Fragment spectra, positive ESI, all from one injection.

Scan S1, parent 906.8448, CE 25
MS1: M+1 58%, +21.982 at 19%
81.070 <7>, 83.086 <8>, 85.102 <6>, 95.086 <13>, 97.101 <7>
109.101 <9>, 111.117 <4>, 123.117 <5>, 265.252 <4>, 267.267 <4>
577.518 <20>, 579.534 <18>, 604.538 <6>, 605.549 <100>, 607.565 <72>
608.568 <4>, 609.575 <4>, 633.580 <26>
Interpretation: [M+NH4]+ of TG 54:1, C57H108O6 (rule-based lipid annotation). Retention time: 18.4 min.
Fragment ions: 81.070 = C6H9+; 83.086 = C6H11+; 85.102 = C6H13+; 95.086 = C7H11+; 97.101 = C7H13+; 109.101 = C8H13+; 111.117 = C8H15+; 123.117 = C9H15+; 265.252 = C18H33O+; 577.518 = C37H69O4+; 579.534 = C37H71O4+; 605.549 = C39H73O4+; 607.565 = C39H75O4+; 633.580 = C41H77O4+

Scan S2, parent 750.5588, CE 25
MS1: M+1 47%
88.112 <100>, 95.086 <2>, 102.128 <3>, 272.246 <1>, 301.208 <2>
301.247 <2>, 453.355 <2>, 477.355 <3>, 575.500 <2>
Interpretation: No annotation. Retention time: 18.4 min.

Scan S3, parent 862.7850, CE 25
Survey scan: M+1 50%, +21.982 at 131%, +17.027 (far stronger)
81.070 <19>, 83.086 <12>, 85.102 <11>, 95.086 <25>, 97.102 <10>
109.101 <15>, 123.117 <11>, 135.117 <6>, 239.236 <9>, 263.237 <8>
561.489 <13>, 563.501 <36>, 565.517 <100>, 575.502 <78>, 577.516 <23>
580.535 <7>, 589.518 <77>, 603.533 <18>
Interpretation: [M+NH4]+ of TG 51:2, C54H100O6 (rule-based lipid annotation). Retention time: 18.5 min.
Fragment ions: 81.070 = C6H9+; 83.086 = C6H11+; 85.102 = C6H13+; 95.086 = C7H11+; 97.102 = C7H13+; 109.101 = C8H13+; 123.117 = C9H15+; 135.117 = C10H15+; 263.237 = C18H31O+; 561.489 = C36H65O4+; 575.502 = C37H67O4+; 589.518 = C38H69O4+

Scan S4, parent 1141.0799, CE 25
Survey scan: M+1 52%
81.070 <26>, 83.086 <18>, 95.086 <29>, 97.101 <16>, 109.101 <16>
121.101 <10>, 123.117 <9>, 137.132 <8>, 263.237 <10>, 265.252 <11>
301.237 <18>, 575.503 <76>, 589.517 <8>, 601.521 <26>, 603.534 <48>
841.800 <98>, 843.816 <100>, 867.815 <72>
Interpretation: C74H142NO6+; most likely C74H138O6 as [M+NH4]+. No structure assigned. Class: Glycerolipids. Confidence 0.97. Retention time: 18.5 min.
Fragment ions: 81.070 = C6H9+; 83.086 = C6H11+; 95.086 = C7H11+; 97.101 = C7H13+; 109.101 = C8H13+; 121.101 = C9H13+; 123.117 = C9H15+; 137.132 = C10H17+; 263.237 = C18H31O+; 265.252 = C18H33O+; 301.237 = C17H33O4+; 841.800 = C56H105O4+; 843.816 = C56H107O4+; 867.815 = C58H107O4+

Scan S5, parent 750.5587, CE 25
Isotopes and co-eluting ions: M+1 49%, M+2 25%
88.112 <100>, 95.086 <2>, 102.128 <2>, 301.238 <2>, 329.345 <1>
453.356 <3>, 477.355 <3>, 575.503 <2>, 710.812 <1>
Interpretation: No confident match or formula. Retention time: 18.6 min.

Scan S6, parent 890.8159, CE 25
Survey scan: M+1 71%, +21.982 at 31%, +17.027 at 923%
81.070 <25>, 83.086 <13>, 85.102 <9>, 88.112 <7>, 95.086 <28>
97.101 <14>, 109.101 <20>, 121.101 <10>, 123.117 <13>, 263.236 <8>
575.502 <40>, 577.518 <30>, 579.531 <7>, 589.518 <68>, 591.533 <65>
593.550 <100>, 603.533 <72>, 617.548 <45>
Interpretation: Level 3: TG 53:2 | C56H104O6 | [M+NH4]+. Retention time: 18.6 min.
Fragment ions: 81.070 = C6H9+; 83.086 = C6H11+; 85.102 = C6H13+; 88.112 = C5H14N+; 95.086 = C7H11+; 97.101 = C7H13+; 109.101 = C8H13+; 121.101 = C9H13+; 123.117 = C9H15+; 263.236 = C18H31O+; 577.518 = C37H69O4+; 589.518 = C38H69O4+; 593.550 = C38H73O4+

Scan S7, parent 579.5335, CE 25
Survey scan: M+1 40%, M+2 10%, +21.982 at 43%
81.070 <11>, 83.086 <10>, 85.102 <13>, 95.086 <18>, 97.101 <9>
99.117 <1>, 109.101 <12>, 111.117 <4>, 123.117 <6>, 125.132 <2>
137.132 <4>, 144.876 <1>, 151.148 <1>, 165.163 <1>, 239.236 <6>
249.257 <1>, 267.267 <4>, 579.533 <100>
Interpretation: Ion formula C37H71O4+; adduct and structure open. Confidence 0.99. Retention time: 18.6 min.
Fragment ions: 81.070 = C6H9+; 83.086 = C6H11+; 85.102 = C6H13+; 95.086 = C7H11+; 97.101 = C7H13+; 99.117 = C7H15+; 109.101 = C8H13+; 111.117 = C8H15+; 123.117 = C9H15+; 125.132 = C9H17+; 137.132 = C10H17+; 151.148 = C11H19+; 165.163 = C12H21+; 239.236 = C16H31O+; 249.257 = C18H33+; 579.533 = precursor

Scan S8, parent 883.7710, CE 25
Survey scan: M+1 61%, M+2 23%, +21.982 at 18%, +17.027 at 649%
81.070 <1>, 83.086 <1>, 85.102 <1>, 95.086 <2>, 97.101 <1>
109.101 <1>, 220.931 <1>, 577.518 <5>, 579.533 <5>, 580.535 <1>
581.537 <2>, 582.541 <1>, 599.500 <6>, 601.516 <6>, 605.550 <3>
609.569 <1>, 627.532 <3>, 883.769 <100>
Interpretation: C55H104NaO6+; most likely C55H104O6 as [M+Na]+. No structure assigned. Class: Glycerolipids. Confidence 0.98. Retention time: 18.7 min.
Fragment ions: 81.070 = C6H9+; 83.086 = C6H11+; 85.102 = C6H13+; 95.086 = C7H11+; 97.101 = C7H13+; 109.101 = C8H13+; 579.533 = C35H72NaO4+; 599.500 = C37H68NaO4+; 601.516 = C37H70NaO4+; 627.532 = C39H72NaO4+; 883.769 = precursor

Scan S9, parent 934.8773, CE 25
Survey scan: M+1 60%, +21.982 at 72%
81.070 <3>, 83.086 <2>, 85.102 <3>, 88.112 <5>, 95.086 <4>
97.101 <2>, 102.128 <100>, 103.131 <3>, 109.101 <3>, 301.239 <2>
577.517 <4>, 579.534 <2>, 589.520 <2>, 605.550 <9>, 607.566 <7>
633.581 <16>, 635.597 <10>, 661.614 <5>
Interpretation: Ion formula C59H116NO6+; adduct and structure open. Confidence 0.98. Retention time: 18.7 min.
Fragment ions: 605.550 = C39H73O4+; 607.566 = C39H75O4+; 633.581 = C41H77O4+; 635.597 = C41H79O4+; 661.614 = C43H81O4+

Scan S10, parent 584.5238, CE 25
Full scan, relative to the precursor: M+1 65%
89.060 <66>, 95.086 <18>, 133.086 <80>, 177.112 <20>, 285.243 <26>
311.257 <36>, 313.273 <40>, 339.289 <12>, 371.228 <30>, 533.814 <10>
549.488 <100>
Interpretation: [M+NH4]+ of DG 32:1, C35H66O5 (rule-based lipid annotation). Retention time: 18.8 min.
Fragment ions: 95.086 = C7H11+; 285.243 = C17H33O3+; 313.273 = C19H37O3+; 339.289 = C21H39O3+; 549.488 = C35H65O4+ (loss of H2O + NH3)

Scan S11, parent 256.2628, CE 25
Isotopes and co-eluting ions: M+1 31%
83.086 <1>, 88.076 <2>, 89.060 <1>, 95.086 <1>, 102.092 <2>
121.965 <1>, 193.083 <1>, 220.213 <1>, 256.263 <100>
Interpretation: C16H34NO+; most likely C16H33NO as [M+H]+. No structure assigned. Confidence 0.95. Retention time: 18.9 min.
Fragment ions: 83.086 = C6H11+; 88.076 = C4H10NO+; 95.086 = C7H11+; 102.092 = C5H12NO+; 256.263 = precursor
Structure candidates for C16H33NO [M+H]+, most likely first: Palmitamide, CCCCCCCCCCCCCCCC(N)=O (29%); none of these (71%)

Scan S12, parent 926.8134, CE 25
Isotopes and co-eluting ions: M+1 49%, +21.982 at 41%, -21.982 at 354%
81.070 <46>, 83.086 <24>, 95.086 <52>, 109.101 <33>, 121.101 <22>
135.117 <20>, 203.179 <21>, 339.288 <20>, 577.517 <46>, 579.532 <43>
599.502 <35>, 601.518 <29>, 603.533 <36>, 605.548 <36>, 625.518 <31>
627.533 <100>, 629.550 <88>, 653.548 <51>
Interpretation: triacylglycerol; TG 56:5; C59H104O6; [M+NH4]+. Retention time: 19.0 min.
Fragment ions: 81.070 = C6H9+; 83.086 = C6H11+; 95.086 = C7H11+; 109.101 = C8H13+; 121.101 = C9H13+; 135.117 = C10H15+; 203.179 = C15H23+; 599.502 = C39H67O4+; 601.518 = C39H69O4+; 625.518 = C41H69O4+; 629.550 = C41H73O4+

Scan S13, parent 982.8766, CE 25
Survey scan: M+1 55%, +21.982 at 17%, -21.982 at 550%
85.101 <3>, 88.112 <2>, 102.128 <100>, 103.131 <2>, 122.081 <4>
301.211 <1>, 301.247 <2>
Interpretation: No confident match or formula. Retention time: 19.0 min.

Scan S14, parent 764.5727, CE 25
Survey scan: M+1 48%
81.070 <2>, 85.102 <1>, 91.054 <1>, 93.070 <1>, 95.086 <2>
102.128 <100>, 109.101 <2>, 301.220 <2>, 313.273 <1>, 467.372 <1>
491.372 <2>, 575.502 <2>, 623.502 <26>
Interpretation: Not annotated. Retention time: 19.2 min.

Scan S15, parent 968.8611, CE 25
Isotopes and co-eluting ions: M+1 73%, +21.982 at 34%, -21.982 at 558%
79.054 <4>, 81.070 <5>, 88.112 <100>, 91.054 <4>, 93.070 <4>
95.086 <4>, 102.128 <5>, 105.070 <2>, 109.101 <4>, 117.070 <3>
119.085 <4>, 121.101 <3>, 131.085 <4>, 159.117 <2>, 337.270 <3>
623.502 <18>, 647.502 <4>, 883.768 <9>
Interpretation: No annotation. Retention time: 19.3 min.

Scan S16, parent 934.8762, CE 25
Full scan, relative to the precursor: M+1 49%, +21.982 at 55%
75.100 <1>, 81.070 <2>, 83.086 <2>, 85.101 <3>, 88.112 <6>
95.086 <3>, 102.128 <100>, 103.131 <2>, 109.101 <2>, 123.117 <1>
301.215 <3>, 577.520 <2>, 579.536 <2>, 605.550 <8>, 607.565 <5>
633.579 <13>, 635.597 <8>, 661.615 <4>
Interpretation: Ion formula C59H116NO6+; adduct and structure open. Confidence 0.98. Retention time: 19.3 min.
Fragment ions: 605.550 = C39H73O4+; 607.565 = C39H75O4+; 635.597 = C41H79O4+; 661.615 = C43H81O4+

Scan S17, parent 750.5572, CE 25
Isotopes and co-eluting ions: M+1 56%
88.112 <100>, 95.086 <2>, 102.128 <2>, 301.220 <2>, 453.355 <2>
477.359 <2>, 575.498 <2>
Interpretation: No confident match or formula. Retention time: 19.3 min.

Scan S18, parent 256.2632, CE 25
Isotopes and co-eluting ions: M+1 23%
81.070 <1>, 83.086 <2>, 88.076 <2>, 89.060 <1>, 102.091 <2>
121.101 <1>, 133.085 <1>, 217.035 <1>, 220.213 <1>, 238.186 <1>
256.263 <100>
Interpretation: Ion formula C16H34NO+; adduct and structure open. Confidence 1.00. Retention time: 19.7 min.
Fragment ions: 81.070 = C6H9+; 83.086 = C6H11+; 88.076 = C4H10NO+; 102.091 = C5H12NO+; 121.101 = C9H13+; 256.263 = precursor
Structure candidates for C16H33NO [M+H]+, most likely first: Palmitamide, CCCCCCCCCCCCCCCC(N)=O (12%); none of these (88%)

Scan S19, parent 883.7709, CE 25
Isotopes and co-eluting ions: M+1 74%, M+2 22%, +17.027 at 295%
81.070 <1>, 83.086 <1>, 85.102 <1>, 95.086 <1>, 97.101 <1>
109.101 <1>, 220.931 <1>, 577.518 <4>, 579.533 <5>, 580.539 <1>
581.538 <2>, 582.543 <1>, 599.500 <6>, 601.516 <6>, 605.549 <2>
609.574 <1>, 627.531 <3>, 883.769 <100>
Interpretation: C55H104NaO6+; most likely C55H104O6 as [M+Na]+. No structure assigned. Class: Glycerolipids. Confidence 0.98. Retention time: 19.8 min.
Fragment ions: 81.070 = C6H9+; 83.086 = C6H11+; 85.102 = C6H13+; 95.086 = C7H11+; 97.101 = C7H13+; 109.101 = C8H13+; 599.500 = C37H68NaO4+; 601.516 = C37H70NaO4+; 627.531 = C39H72NaO4+; 883.769 = precursor

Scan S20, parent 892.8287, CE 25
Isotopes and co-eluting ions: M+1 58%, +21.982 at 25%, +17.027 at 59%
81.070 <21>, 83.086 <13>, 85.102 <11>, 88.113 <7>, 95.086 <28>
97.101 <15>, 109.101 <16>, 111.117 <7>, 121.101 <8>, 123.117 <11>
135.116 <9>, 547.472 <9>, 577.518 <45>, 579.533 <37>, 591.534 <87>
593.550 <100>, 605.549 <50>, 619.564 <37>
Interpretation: [M+NH4]+ of TG 53:1, C56H106O6 (rule-based lipid annotation). Only the total of carbons and double bonds is known. Retention time: 20.0 min.
Fragment ions: 81.070 = C6H9+; 83.086 = C6H11+; 85.102 = C6H13+; 88.113 = C5H14N+; 95.086 = C7H11+; 97.101 = C7H13+; 109.101 = C8H13+; 111.117 = C8H15+; 121.101 = C9H13+; 123.117 = C9H15+; 135.116 = C10H15+; 577.518 = C37H69O4+; 591.534 = C38H71O4+; 593.550 = C38H73O4+; 605.549 = C39H73O4+; 619.564 = C40H75O4+

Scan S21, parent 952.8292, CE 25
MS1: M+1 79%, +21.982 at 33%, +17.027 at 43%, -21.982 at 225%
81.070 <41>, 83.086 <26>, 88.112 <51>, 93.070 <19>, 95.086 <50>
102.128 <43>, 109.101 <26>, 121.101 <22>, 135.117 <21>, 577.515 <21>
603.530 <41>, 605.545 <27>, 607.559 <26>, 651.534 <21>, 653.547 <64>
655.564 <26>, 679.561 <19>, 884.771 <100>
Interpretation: Ion formula C61H110NO6+; adduct and structure open. Class: Glycerolipids. Confidence 0.92. Retention time: 20.2 min.
Fragment ions: 81.070 = C6H9+; 83.086 = C6H11+; 93.070 = C7H9+; 95.086 = C7H11+; 109.101 = C8H13+; 121.101 = C9H13+; 135.117 = C10H15+; 651.534 = C43H71O4+; 884.771 = C56H102NO6+ (loss of C5H8)

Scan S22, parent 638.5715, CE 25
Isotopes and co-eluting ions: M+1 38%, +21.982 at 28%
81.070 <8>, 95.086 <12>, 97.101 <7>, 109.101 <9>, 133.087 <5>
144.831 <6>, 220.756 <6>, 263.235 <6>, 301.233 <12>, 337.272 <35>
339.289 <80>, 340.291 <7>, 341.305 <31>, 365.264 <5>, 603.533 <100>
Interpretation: diacylglycerol; DG 36:2; C39H72O5; [M+NH4]+. Sum composition; the individual chains are not resolved. Retention time: 20.5 min.
Fragment ions: 81.070 = C6H9+; 95.086 = C7H11+; 97.101 = C7H13+; 109.101 = C8H13+; 339.289 = C21H39O3+; 341.305 = C21H41O3+; 603.533 = C39H71O4+ (loss of H2O + NH3)

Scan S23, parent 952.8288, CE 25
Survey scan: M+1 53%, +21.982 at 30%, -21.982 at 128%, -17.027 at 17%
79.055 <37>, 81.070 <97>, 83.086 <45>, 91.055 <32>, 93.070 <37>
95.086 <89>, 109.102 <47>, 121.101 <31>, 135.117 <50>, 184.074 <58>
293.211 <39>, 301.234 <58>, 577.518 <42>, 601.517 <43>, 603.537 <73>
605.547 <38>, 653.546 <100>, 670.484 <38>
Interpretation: Level 4: C61H110NO6+. Retention time: 20.9 min.
Fragment ions: 79.055 = C6H7+; 81.070 = C6H9+; 83.086 = C6H11+; 91.055 = C7H7+; 93.070 = C7H9+; 95.086 = C7H11+; 109.102 = C8H13+; 121.101 = C9H13+; 135.117 = C10H15+; 184.074 = C9H12O4+•; 293.211 = C18H29O3+; 577.518 = C37H69O4+; 603.537 = C39H71O4+

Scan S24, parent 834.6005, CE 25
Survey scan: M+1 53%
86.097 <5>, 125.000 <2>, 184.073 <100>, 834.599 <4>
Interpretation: C48H85NO8P+; most likely C48H84NO8P as [M+H]+. No structure assigned. Class: Glycerophospholipids. Confidence 1.00. Retention time: 21.0 min.
Fragment ions: 86.097 = C5H12N+; 184.073 = C5H15NO4P+; 834.599 = precursor

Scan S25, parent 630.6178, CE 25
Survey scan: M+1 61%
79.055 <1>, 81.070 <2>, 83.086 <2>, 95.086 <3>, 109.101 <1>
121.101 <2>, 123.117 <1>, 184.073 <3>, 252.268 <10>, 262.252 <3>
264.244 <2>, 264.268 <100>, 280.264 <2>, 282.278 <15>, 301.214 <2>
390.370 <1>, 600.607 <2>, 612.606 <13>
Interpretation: ceramide; Cer 18:1;O2/24:1; C42H81NO3; [M+H-H2O]+. Double-bond positions are not determined. Retention time: 21.0 min.
Fragment ions: 252.268 = C17H34N+

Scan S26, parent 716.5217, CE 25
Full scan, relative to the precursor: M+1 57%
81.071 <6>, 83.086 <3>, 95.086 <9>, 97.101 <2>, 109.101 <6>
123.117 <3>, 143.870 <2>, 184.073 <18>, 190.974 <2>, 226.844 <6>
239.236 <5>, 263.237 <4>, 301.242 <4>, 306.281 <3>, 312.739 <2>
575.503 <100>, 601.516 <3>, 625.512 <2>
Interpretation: Ion formula C39H75NO8P+; adduct and structure open. Class: Glycerophospholipids. Confidence 1.00. Retention time: 21.1 min.
Fragment ions: 81.071 = C6H9+; 95.086 = C7H11+; 109.101 = C8H13+; 184.073 = C5H15NO4P+; 575.503 = C37H67O4+

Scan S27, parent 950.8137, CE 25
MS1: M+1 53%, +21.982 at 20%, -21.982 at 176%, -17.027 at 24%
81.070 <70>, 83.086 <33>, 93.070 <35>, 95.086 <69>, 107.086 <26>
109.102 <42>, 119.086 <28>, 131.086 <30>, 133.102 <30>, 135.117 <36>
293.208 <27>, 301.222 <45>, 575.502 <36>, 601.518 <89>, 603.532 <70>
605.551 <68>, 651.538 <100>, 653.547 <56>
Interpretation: Lipid: TG 58:7 (C61H104O6, [M+NH4]+). Only the total of carbons and double bonds is known. Retention time: 21.2 min.
Fragment ions: 81.070 = C6H9+; 83.086 = C6H11+; 93.070 = C7H9+; 95.086 = C7H11+; 107.086 = C8H11+; 109.102 = C8H13+; 119.086 = C9H11+; 131.086 = C10H11+; 133.102 = C10H13+; 135.117 = C10H15+; 601.518 = C39H69O4+; 605.551 = C39H73O4+; 651.538 = C43H71O4+

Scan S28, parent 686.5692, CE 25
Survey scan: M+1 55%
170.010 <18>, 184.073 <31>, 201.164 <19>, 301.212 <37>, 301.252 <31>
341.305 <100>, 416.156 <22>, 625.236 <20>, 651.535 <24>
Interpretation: Unassigned. Retention time: 21.3 min.

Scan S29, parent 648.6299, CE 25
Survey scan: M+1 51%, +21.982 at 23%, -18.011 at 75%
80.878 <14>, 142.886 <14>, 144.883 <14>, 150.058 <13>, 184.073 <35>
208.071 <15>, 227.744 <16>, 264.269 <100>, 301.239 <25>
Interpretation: No annotation. Retention time: 21.5 min.

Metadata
Organism or sample type: Mus musculus
Acquired on: Thermo Q Exactive Plus Orbitrap
Method: positive mode, reversed phase C18
Treatment: 24 h fasting, no NAC
Material: liver
Genotype: wild type
Run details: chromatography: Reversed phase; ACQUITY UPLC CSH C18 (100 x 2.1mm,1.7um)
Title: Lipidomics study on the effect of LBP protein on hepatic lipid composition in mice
